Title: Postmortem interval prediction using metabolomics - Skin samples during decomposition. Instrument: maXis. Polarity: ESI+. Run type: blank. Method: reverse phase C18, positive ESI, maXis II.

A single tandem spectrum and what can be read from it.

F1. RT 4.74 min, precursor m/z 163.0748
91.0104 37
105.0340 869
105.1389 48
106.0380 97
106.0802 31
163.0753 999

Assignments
F1 (163.0748): Composition C10H11O2+; not identified further.
Structure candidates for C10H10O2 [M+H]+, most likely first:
0.15 Benzoylacetone, CC(=O)CC(=O)c1ccccc1
0.15 Allyl benzoate, C=CCOC(=O)c1ccccc1
0.03 cyclopropyl benzoate, O=C(OC1CC1)c1ccccc1
0.67 something else
Peaks:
105.0340 = C7H5O+ (loss of C3H6O)
163.0753 = C10H11O2+ precursor
